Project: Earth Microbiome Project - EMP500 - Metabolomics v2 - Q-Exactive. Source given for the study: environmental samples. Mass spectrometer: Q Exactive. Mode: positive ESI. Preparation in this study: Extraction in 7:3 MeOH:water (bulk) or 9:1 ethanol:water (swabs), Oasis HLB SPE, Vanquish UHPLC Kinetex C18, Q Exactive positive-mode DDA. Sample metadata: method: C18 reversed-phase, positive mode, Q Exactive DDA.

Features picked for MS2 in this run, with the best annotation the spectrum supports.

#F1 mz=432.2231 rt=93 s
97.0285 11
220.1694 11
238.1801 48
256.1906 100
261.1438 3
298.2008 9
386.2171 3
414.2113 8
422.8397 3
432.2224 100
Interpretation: Composition C20H34NO9+; not identified further. Likely class: Organooxygen compounds.
Annotated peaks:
  m/z 97.0285 C5H5O2+
  m/z 220.1694 C14H22NO+
  m/z 238.1801 C14H24NO2+
  m/z 256.1906 C14H26NO3+
  m/z 298.2008 C16H28NO4+
  m/z 414.2113 C20H32NO8+ (H2O lost)
  m/z 432.2224 C20H34NO9+ precursor

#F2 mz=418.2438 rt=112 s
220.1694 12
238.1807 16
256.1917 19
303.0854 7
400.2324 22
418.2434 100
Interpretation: Composition C20H36NO8+; not identified further.
Annotated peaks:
  m/z 220.1694 C14H22NO+
  m/z 238.1807 C14H24NO2+
  m/z 256.1917 C14H26NO3+
  m/z 400.2324 C20H34NO7+ (H2O lost)
  m/z 418.2434 C20H36NO8+ precursor

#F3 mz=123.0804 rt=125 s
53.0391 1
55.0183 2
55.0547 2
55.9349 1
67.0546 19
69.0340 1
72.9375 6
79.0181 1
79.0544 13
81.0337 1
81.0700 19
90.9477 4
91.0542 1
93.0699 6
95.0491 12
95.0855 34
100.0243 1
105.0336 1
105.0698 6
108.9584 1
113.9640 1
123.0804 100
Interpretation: Composition C8H11O+; not identified further.
Annotated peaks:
  m/z 55.0183 C3H3O+ (C5H8 lost)
  m/z 55.0547 C4H7+ (C4H4O lost)
  m/z 67.0546 C5H7+ (C3H4O lost)
  m/z 79.0544 C6H7+ (C2H4O lost)
  m/z 81.0337 C5H5O+ (C3H6 lost)
  m/z 81.0700 C6H9+ (C2H2O lost)
  m/z 93.0699 C7H9+ (CH2O lost)
  m/z 95.0491 C6H7O+ (C2H4 lost)
  m/z 95.0855 C7H11+ (CO lost)
  m/z 105.0698 C8H9+ (H2O lost)
  m/z 123.0804 C8H11O+ precursor

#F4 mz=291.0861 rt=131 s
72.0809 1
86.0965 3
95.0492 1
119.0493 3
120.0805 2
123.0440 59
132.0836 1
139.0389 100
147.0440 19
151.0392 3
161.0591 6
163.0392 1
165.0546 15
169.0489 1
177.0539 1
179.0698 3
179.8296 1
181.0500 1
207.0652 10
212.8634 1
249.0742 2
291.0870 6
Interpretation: Neutral formula C15H14O6 ([M+H]+); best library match epicatechin, SMILES Oc1cc(O)c2c(c1)OC(c1ccc(O)c(O)c1)C(O)C2. Alternative with the same formula: 3`,4,4`,5,7-Pentahydroxyflavan (Oc1cc(O)c2c(c1)OC(c1ccc(O)c(O)c1)CC2O).
Annotated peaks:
  m/z 95.0492 C6H7O+
  m/z 119.0493 C8H7O+
  m/z 123.0440 C7H7O2+
  m/z 139.0389 C7H7O3+
  m/z 147.0440 C9H7O2+
  m/z 151.0392 C8H7O3+
  m/z 161.0591 C10H9O2+
  m/z 163.0392 C9H7O3+
  m/z 165.0546 C9H9O3+
  m/z 169.0489 C8H9O4+
  m/z 179.0698 C10H11O3+
  m/z 181.0500 C9H9O4+
  m/z 207.0652 C11H11O4+ (C4H4O2 lost)
  m/z 291.0870 C15H15O6+ precursor

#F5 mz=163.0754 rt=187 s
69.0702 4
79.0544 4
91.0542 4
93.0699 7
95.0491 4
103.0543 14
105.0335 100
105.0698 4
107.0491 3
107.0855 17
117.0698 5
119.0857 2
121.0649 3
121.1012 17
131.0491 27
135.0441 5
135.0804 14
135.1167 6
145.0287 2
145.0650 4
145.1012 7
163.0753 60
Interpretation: Composition C10H11O2+; not identified further.
Annotated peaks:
  m/z 93.0699 C7H9+ (C3H2O2 lost)
  m/z 103.0543 C8H7+ (C2H4O2 lost)
  m/z 105.0335 C7H5O+ (C3H6O lost)
  m/z 107.0855 C8H11+ (C2O2 lost)
  m/z 117.0698 C9H9+ (CH2O2 lost)
  m/z 131.0491 C9H7O+ (CH4O lost)
  m/z 135.0441 C8H7O2+ (C2H4 lost)
  m/z 135.0804 C9H11O+ (CO lost)
  m/z 163.0753 C10H11O2+ precursor

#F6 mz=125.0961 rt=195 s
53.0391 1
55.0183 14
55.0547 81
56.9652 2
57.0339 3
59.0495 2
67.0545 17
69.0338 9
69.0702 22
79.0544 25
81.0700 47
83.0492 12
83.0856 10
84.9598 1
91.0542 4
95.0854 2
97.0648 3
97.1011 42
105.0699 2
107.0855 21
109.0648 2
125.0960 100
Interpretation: Composition C8H13O+; not identified further.
Annotated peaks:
  m/z 55.0183 C3H3O+ (C5H10 lost)
  m/z 55.0547 C4H7+ (C4H6O lost)
  m/z 67.0545 C5H7+ (C3H6O lost)
  m/z 69.0338 C4H5O+ (C4H8 lost)
  m/z 69.0702 C5H9+ (C3H4O lost)
  m/z 79.0544 C6H7+ (C2H6O lost)
  m/z 81.0700 C6H9+ (C2H4O lost)
  m/z 83.0492 C5H7O+ (C3H6 lost)
  m/z 83.0856 C6H11+ (C2H2O lost)
  m/z 91.0542 C7H7+ (CH6O lost)
  m/z 97.1011 C7H13+ (CO lost)
  m/z 107.0855 C8H11+ (H2O lost)
  m/z 125.0960 C8H13O+ precursor

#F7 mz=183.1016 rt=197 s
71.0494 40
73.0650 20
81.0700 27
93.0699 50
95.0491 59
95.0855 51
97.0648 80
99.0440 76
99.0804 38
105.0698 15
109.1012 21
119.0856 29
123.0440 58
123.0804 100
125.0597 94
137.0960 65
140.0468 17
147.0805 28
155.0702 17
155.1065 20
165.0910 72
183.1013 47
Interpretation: Composition C10H15O3+; not identified further.
Annotated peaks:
  m/z 71.0494 C4H7O+
  m/z 73.0650 C4H9O+
  m/z 81.0700 C6H9+
  m/z 93.0699 C7H9+ (C3H6O3 lost)
  m/z 95.0491 C6H7O+ (C4H8O2 lost)
  m/z 95.0855 C7H11+ (C3H4O3 lost)
  m/z 97.0648 C6H9O+ (C4H6O2 lost)
  m/z 99.0440 C5H7O2+ (C5H8O lost)
  m/z 99.0804 C6H11O+ (C4H4O2 lost)
  m/z 105.0698 C8H9+ (C2H6O3 lost)
  m/z 109.1012 C8H13+ (C2H2O3 lost)
  m/z 119.0856 C9H11+ (CH2O2 + H2O lost)
  m/z 123.0440 C7H7O2+ (C3H8O lost)
  m/z 123.0804 C8H11O+ (C2H4O2 lost)
  m/z 125.0597 C7H9O2+ (C3H6O lost)
  m/z 137.0960 C9H13O+ (CH2O2 lost)
  m/z 140.0468 C7H8O3+•
  m/z 147.0805 C10H11O+ (2 H2O lost)
  m/z 155.0702 C8H11O3+ (C2H4 lost)
  m/z 155.1065 C9H15O2+ (CO lost)
  m/z 165.0910 C10H13O2+ (H2O lost)
  m/z 183.1013 C10H15O3+ precursor

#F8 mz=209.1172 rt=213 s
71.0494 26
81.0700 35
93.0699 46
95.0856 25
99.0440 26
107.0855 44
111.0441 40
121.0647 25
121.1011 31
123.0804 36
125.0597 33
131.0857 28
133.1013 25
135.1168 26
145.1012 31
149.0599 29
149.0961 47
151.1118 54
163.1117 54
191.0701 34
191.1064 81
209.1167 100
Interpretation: Composition C12H17O3+; not identified further.
Annotated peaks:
  m/z 71.0494 C4H7O+
  m/z 81.0700 C6H9+
  m/z 93.0699 C7H9+
  m/z 95.0856 C7H11+
  m/z 99.0440 C5H7O2+
  m/z 107.0855 C8H11+
  m/z 111.0441 C6H7O2+ (C6H10O lost)
  m/z 121.0647 C8H9O+ (C4H8O2 lost)
  m/z 121.1011 C9H13+ (C3H4O3 lost)
  m/z 123.0804 C8H11O+ (C4H6O2 lost)
  m/z 125.0597 C7H9O2+ (C5H8O lost)
  m/z 131.0857 C10H11+ (C2H6O3 lost)
  m/z 133.1013 C10H13+ (C2H4O3 lost)
  m/z 135.1168 C10H15+ (C2H2O3 lost)
  m/z 145.1012 C11H13+ (CH2O2 + H2O lost)
  m/z 149.0599 C9H9O2+ (C3H8O lost)
  m/z 149.0961 C10H13O+ (C2H4O2 lost)
  m/z 151.1118 C10H15O+ (C2H2O2 lost)
  m/z 163.1117 C11H15O+ (CH2O2 lost)
  m/z 191.1064 C12H15O2+ (H2O lost)
  m/z 209.1167 C12H17O3+ precursor

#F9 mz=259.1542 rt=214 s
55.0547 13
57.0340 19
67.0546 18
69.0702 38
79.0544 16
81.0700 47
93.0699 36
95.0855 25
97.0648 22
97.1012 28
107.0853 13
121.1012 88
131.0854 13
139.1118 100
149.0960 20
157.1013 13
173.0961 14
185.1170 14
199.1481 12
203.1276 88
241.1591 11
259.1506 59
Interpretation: No confident match or formula.

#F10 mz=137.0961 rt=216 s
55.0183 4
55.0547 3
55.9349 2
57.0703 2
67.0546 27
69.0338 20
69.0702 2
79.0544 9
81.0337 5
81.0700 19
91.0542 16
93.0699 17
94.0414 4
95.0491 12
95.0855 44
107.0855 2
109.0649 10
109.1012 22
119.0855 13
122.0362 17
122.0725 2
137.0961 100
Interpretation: Composition C9H13O+; not identified further.
Annotated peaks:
  m/z 55.0183 C3H3O+ (C6H10 lost)
  m/z 55.0547 C4H7+ (C5H6O lost)
  m/z 57.0703 C4H9+ (C5H4O lost)
  m/z 67.0546 C5H7+ (C4H6O lost)
  m/z 69.0338 C4H5O+ (C5H8 lost)
  m/z 69.0702 C5H9+ (C4H4O lost)
  m/z 79.0544 C6H7+ (C3H6O lost)
  m/z 81.0337 C5H5O+ (C4H8 lost)
  m/z 81.0700 C6H9+ (C3H4O lost)
  m/z 91.0542 C7H7+ (C2H6O lost)
  m/z 93.0699 C7H9+ (C2H4O lost)
  m/z 95.0491 C6H7O+ (C3H6 lost)
  m/z 95.0855 C7H11+ (C2H2O lost)
  m/z 107.0855 C8H11+ (CH2O lost)
  m/z 109.0649 C7H9O+ (C2H4 lost)
  m/z 109.1012 C8H13+ (CO lost)
  m/z 119.0855 C9H11+ (H2O lost)
  m/z 137.0961 C9H13O+ precursor

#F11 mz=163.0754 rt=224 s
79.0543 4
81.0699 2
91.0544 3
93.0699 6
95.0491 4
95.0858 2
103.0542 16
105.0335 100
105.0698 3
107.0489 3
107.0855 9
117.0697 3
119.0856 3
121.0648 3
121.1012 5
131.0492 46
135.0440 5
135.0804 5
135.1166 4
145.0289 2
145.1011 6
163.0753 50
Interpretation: Composition C10H11O2+; not identified further.
Annotated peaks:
  m/z 93.0699 C7H9+ (C3H2O2 lost)
  m/z 103.0542 C8H7+ (C2H4O2 lost)
  m/z 105.0335 C7H5O+ (C3H6O lost)
  m/z 107.0855 C8H11+ (C2O2 lost)
  m/z 131.0492 C9H7O+ (CH4O lost)
  m/z 135.0440 C8H7O2+ (C2H4 lost)
  m/z 135.0804 C9H11O+ (CO lost)
  m/z 163.0753 C10H11O2+ precursor

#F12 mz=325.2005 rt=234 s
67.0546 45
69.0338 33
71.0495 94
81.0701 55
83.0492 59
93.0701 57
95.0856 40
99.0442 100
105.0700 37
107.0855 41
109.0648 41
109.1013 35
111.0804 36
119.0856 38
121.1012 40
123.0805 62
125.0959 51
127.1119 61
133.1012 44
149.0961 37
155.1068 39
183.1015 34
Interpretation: Unassigned.

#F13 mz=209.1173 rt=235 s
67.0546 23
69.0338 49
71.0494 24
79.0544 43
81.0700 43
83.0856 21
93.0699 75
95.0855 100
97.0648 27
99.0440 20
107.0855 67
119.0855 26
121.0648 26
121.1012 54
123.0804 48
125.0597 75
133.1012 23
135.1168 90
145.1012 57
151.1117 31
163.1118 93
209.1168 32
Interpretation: Composition C12H17O3+; not identified further.
Annotated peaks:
  m/z 67.0546 C5H7+
  m/z 69.0338 C4H5O+
  m/z 71.0494 C4H7O+
  m/z 79.0544 C6H7+
  m/z 81.0700 C6H9+
  m/z 83.0856 C6H11+
  m/z 93.0699 C7H9+
  m/z 95.0855 C7H11+
  m/z 97.0648 C6H9O+
  m/z 99.0440 C5H7O2+
  m/z 107.0855 C8H11+
  m/z 119.0855 C9H11+ (C3H6O3 lost)
  m/z 121.0648 C8H9O+ (C4H8O2 lost)
  m/z 121.1012 C9H13+ (C3H4O3 lost)
  m/z 123.0804 C8H11O+ (C4H6O2 lost)
  m/z 125.0597 C7H9O2+ (C5H8O lost)
  m/z 133.1012 C10H13+ (C2H4O3 lost)
  m/z 135.1168 C10H15+ (C2H2O3 lost)
  m/z 145.1012 C11H13+ (CH2O2 + H2O lost)
  m/z 151.1117 C10H15O+ (C2H2O2 lost)
  m/z 163.1118 C11H15O+ (CH2O2 lost)
  m/z 209.1168 C12H17O3+ precursor

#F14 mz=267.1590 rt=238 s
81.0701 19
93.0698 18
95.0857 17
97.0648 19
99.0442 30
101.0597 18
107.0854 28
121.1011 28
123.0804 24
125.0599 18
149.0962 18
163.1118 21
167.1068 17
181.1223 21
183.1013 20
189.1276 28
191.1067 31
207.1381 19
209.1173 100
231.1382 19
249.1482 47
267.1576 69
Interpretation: Composition C15H23O4+; not identified further.
Annotated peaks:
  m/z 81.0701 C6H9+
  m/z 93.0698 C7H9+
  m/z 95.0857 C7H11+
  m/z 97.0648 C6H9O+
  m/z 99.0442 C5H7O2+
  m/z 101.0597 C5H9O2+
  m/z 107.0854 C8H11+
  m/z 121.1011 C9H13+
  m/z 123.0804 C8H11O+
  m/z 125.0599 C7H9O2+
  m/z 149.0962 C10H13O+
  m/z 163.1118 C11H15O+
  m/z 167.1068 C10H15O2+
  m/z 181.1223 C11H17O2+ (C4H6O2 lost)
  m/z 183.1013 C10H15O3+ (C5H8O lost)
  m/z 189.1276 C13H17O+ (C2H6O3 lost)
  m/z 191.1067 C12H15O2+ (C3H8O2 lost)
  m/z 207.1381 C13H19O2+ (C2H4O2 lost)
  m/z 209.1173 C12H17O3+ (C3H6O lost)
  m/z 231.1382 C15H19O2+ (2 H2O lost)
  m/z 249.1482 C15H21O3+ (H2O lost)
  m/z 267.1576 C15H23O4+ precursor

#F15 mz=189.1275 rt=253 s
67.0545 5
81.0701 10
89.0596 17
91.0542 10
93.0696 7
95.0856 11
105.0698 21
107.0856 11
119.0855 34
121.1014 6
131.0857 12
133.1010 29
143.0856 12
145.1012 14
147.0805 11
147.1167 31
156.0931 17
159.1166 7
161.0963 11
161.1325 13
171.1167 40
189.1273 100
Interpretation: Composition C13H17O+; not identified further.
Annotated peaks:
  m/z 67.0545 C5H7+
  m/z 81.0701 C6H9+
  m/z 91.0542 C7H7+ (C6H10O lost)
  m/z 93.0696 C7H9+ (C6H8O lost)
  m/z 95.0856 C7H11+ (C6H6O lost)
  m/z 105.0698 C8H9+ (C5H8O lost)
  m/z 107.0856 C8H11+ (C5H6O lost)
  m/z 119.0855 C9H11+ (C4H6O lost)
  m/z 121.1014 C9H13+ (C4H4O lost)
  m/z 131.0857 C10H11+ (C3H6O lost)
  m/z 133.1010 C10H13+ (C3H4O lost)
  m/z 143.0856 C11H11+ (C2H6O lost)
  m/z 145.1012 C11H13+ (C2H4O lost)
  m/z 147.0805 C10H11O+ (C3H6 lost)
  m/z 147.1167 C11H15+ (C2H2O lost)
  m/z 156.0931 C12H12+•
  m/z 159.1166 C12H15+ (CH2O lost)
  m/z 161.0963 C11H13O+ (C2H4 lost)
  m/z 161.1325 C12H17+ (CO lost)
  m/z 171.1167 C13H15+ (H2O lost)
  m/z 189.1273 C13H17O+ precursor

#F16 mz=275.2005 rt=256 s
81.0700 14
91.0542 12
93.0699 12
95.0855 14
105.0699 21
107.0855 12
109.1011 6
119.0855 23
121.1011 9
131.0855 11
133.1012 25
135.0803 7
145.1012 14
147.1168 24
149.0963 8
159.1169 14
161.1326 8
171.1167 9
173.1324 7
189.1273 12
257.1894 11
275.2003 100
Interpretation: Composition C18H27O2+; not identified further. Likely class: Fatty Acyls.
Annotated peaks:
  m/z 81.0700 C6H9+
  m/z 91.0542 C7H7+
  m/z 93.0699 C7H9+
  m/z 95.0855 C7H11+
  m/z 105.0699 C8H9+
  m/z 107.0855 C8H11+
  m/z 109.1011 C8H13+
  m/z 119.0855 C9H11+
  m/z 121.1011 C9H13+
  m/z 131.0855 C10H11+
  m/z 133.1012 C10H13+
  m/z 135.0803 C9H11O+
  m/z 145.1012 C11H13+
  m/z 147.1168 C11H15+
  m/z 149.0963 C10H13O+
  m/z 159.1169 C12H15+
  m/z 161.1326 C12H17+
  m/z 171.1167 C13H15+
  m/z 173.1324 C13H17+
  m/z 189.1273 C13H17O+ (C5H10O lost)
  m/z 257.1894 C18H25O+ (H2O lost)
  m/z 275.2003 C18H27O2+ precursor

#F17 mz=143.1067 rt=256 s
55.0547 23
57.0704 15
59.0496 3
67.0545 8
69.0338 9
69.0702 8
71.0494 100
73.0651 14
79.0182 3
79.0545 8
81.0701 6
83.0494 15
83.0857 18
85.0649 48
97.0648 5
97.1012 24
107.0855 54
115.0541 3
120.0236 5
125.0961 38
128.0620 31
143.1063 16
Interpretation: Composition C8H15O2+; not identified further.
Annotated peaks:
  m/z 55.0547 C4H7+ (C4H8O2 lost)
  m/z 57.0704 C4H9+ (C4H6O2 lost)
  m/z 67.0545 C5H7+ (C3H8O2 lost)
  m/z 69.0338 C4H5O+ (C4H10O lost)
  m/z 69.0702 C5H9+ (C3H6O2 lost)
  m/z 71.0494 C4H7O+ (C4H8O lost)
  m/z 73.0651 C4H9O+ (C4H6O lost)
  m/z 79.0545 C6H7+ (C2H8O2 lost)
  m/z 81.0701 C6H9+ (C2H6O2 lost)
  m/z 83.0494 C5H7O+ (C3H8O lost)
  m/z 83.0857 C6H11+ (C2H4O2 lost)
  m/z 85.0649 C5H9O+ (C3H6O lost)
  m/z 97.0648 C6H9O+ (C2H6O lost)
  m/z 97.1012 C7H13+ (CH2O2 lost)
  m/z 107.0855 C8H11+ (2 H2O lost)
  m/z 125.0961 C8H13O+ (H2O lost)
  m/z 143.1063 C8H15O2+ precursor

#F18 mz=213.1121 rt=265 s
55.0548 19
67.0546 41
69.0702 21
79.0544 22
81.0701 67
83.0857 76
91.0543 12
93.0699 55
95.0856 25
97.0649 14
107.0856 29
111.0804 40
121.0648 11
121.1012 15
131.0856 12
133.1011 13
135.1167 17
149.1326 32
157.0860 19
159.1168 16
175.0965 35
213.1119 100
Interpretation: Composition C11H17O4+; not identified further.
Annotated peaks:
  m/z 55.0548 C4H7+
  m/z 67.0546 C5H7+
  m/z 69.0702 C5H9+
  m/z 79.0544 C6H7+
  m/z 81.0701 C6H9+
  m/z 83.0857 C6H11+
  m/z 91.0543 C7H7+
  m/z 93.0699 C7H9+
  m/z 95.0856 C7H11+
  m/z 97.0649 C6H9O+
  m/z 107.0856 C8H11+
  m/z 111.0804 C7H11O+
  m/z 121.0648 C8H9O+ (C3H8O3 lost)
  m/z 121.1012 C9H13+ (C2H4O4 lost)
  m/z 131.0856 C10H11+ (CH6O4 lost)
  m/z 133.1011 C10H13+ (CH4O4 lost)
  m/z 135.1167 C10H15+ (CH2O4 lost)
  m/z 157.0860 C8H13O3+ (C3H4O lost)
  m/z 175.0965 C8H15O4+ (C3H2 lost)
  m/z 213.1119 C11H17O4+ precursor

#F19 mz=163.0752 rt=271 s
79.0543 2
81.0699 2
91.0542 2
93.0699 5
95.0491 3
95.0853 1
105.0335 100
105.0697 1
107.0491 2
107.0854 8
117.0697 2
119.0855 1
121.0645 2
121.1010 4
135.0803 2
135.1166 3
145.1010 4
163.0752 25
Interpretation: Composition C10H11O2+; not identified further.
Annotated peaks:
  m/z 93.0699 C7H9+ (C3H2O2 lost)
  m/z 105.0335 C7H5O+ (C3H6O lost)
  m/z 107.0854 C8H11+ (C2O2 lost)
  m/z 163.0752 C10H11O2+ precursor

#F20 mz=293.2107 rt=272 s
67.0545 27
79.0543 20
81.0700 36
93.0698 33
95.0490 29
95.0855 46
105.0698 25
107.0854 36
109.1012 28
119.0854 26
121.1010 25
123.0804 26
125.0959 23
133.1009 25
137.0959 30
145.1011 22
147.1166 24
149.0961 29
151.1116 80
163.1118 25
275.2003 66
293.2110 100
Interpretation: Composition C18H29O3+; not identified further.
Annotated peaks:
  m/z 67.0545 C5H7+
  m/z 79.0543 C6H7+
  m/z 81.0700 C6H9+
  m/z 93.0698 C7H9+
  m/z 95.0490 C6H7O+
  m/z 95.0855 C7H11+
  m/z 105.0698 C8H9+
  m/z 107.0854 C8H11+
  m/z 109.1012 C8H13+
  m/z 119.0854 C9H11+
  m/z 121.1010 C9H13+
  m/z 123.0804 C8H11O+
  m/z 125.0959 C8H13O+
  m/z 133.1009 C10H13+
  m/z 137.0959 C9H13O+
  m/z 145.1011 C11H13+
  m/z 147.1166 C11H15+
  m/z 149.0961 C10H13O+
  m/z 151.1116 C10H15O+
  m/z 163.1118 C11H15O+
  m/z 275.2003 C18H27O2+ (H2O lost)
  m/z 293.2110 C18H29O3+ precursor

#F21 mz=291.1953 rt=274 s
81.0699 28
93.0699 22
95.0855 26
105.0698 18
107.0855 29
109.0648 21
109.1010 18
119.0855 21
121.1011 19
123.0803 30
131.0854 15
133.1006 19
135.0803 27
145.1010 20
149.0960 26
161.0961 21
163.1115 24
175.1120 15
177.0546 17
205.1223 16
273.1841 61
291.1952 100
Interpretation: Composition C18H27O3+; not identified further.
Annotated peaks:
  m/z 81.0699 C6H9+
  m/z 93.0699 C7H9+
  m/z 95.0855 C7H11+
  m/z 105.0698 C8H9+
  m/z 107.0855 C8H11+
  m/z 109.0648 C7H9O+
  m/z 109.1010 C8H13+
  m/z 119.0855 C9H11+
  m/z 121.1011 C9H13+
  m/z 123.0803 C8H11O+
  m/z 131.0854 C10H11+
  m/z 133.1006 C10H13+
  m/z 135.0803 C9H11O+
  m/z 145.1010 C11H13+
  m/z 149.0960 C10H13O+
  m/z 161.0961 C11H13O+
  m/z 163.1115 C11H15O+
  m/z 175.1120 C12H15O+
  m/z 177.0546 C10H9O3+
  m/z 205.1223 C13H17O2+ (C5H10O lost)
  m/z 273.1841 C18H25O2+ (H2O lost)
  m/z 291.1952 C18H27O3+ precursor

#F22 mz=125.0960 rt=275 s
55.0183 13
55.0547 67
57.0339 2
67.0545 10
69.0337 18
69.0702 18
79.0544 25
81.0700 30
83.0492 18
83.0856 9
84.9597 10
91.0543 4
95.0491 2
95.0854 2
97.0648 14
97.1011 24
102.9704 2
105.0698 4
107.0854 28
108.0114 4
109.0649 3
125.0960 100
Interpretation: Composition C8H13O+; not identified further.
Annotated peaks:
  m/z 55.0183 C3H3O+ (C5H10 lost)
  m/z 55.0547 C4H7+ (C4H6O lost)
  m/z 67.0545 C5H7+ (C3H6O lost)
  m/z 69.0337 C4H5O+ (C4H8 lost)
  m/z 69.0702 C5H9+ (C3H4O lost)
  m/z 79.0544 C6H7+ (C2H6O lost)
  m/z 81.0700 C6H9+ (C2H4O lost)
  m/z 83.0492 C5H7O+ (C3H6 lost)
  m/z 83.0856 C6H11+ (C2H2O lost)
  m/z 91.0543 C7H7+ (CH6O lost)
  m/z 97.0648 C6H9O+ (C2H4 lost)
  m/z 97.1011 C7H13+ (CO lost)
  m/z 107.0854 C8H11+ (H2O lost)
  m/z 125.0960 C8H13O+ precursor

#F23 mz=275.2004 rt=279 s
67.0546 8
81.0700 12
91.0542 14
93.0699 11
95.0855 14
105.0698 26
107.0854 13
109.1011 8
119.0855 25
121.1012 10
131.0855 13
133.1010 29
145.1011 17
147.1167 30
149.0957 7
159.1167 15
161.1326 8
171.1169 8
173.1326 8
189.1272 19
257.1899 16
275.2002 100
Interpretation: Composition C18H27O2+; not identified further.
Annotated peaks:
  m/z 67.0546 C5H7+
  m/z 81.0700 C6H9+
  m/z 91.0542 C7H7+
  m/z 93.0699 C7H9+
  m/z 95.0855 C7H11+
  m/z 105.0698 C8H9+
  m/z 107.0854 C8H11+
  m/z 109.1011 C8H13+
  m/z 119.0855 C9H11+
  m/z 121.1012 C9H13+
  m/z 131.0855 C10H11+
  m/z 133.1010 C10H13+
  m/z 145.1011 C11H13+
  m/z 147.1167 C11H15+
  m/z 149.0957 C10H13O+
  m/z 159.1167 C12H15+
  m/z 161.1326 C12H17+
  m/z 171.1169 C13H15+
  m/z 173.1326 C13H17+
  m/z 189.1272 C13H17O+ (C5H10O lost)
  m/z 257.1899 C18H25O+ (H2O lost)
  m/z 275.2002 C18H27O2+ precursor

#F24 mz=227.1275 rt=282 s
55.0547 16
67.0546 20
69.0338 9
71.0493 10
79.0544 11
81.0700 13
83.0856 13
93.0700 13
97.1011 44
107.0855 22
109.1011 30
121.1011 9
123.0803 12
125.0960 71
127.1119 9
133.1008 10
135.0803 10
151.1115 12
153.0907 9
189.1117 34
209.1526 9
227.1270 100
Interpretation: Composition C12H19O4+; not identified further. Possibly formed in the source.
Annotated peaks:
  m/z 55.0547 C4H7+
  m/z 67.0546 C5H7+
  m/z 69.0338 C4H5O+
  m/z 71.0493 C4H7O+
  m/z 79.0544 C6H7+
  m/z 81.0700 C6H9+
  m/z 83.0856 C6H11+
  m/z 93.0700 C7H9+
  m/z 97.1011 C7H13+
  m/z 107.0855 C8H11+
  m/z 109.1011 C8H13+
  m/z 121.1011 C9H13+
  m/z 123.0803 C8H11O+
  m/z 125.0960 C8H13O+
  m/z 127.1119 C8H15O+
  m/z 133.1008 C10H13+ (C2H6O4 lost)
  m/z 135.0803 C9H11O+ (C3H8O3 lost)
  m/z 151.1115 C10H15O+ (C2H4O3 lost)
  m/z 153.0907 C9H13O2+ (C3H6O2 lost)
  m/z 189.1117 C9H17O4+ (C3H2 lost)
  m/z 227.1270 C12H19O4+ precursor

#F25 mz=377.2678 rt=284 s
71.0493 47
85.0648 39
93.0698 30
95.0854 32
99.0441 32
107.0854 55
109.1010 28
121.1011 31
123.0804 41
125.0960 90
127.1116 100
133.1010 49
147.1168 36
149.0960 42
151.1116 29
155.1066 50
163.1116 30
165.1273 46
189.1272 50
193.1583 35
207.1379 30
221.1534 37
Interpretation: Composition C23H37O4+; not identified further. This ion alone may not settle the call.
Annotated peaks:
  m/z 71.0493 C4H7O+
  m/z 85.0648 C5H9O+
  m/z 93.0698 C7H9+
  m/z 95.0854 C7H11+
  m/z 99.0441 C5H7O2+
  m/z 107.0854 C8H11+
  m/z 109.1010 C8H13+
  m/z 121.1011 C9H13+
  m/z 123.0804 C8H11O+
  m/z 125.0960 C8H13O+
  m/z 127.1116 C8H15O+
  m/z 133.1010 C10H13+
  m/z 147.1168 C11H15+
  m/z 149.0960 C10H13O+
  m/z 151.1116 C10H15O+
  m/z 155.1066 C9H15O2+
  m/z 163.1116 C11H15O+
  m/z 165.1273 C11H17O+
  m/z 189.1272 C13H17O+
  m/z 193.1583 C13H21O+
  m/z 207.1379 C13H19O2+
  m/z 221.1534 C14H21O2+
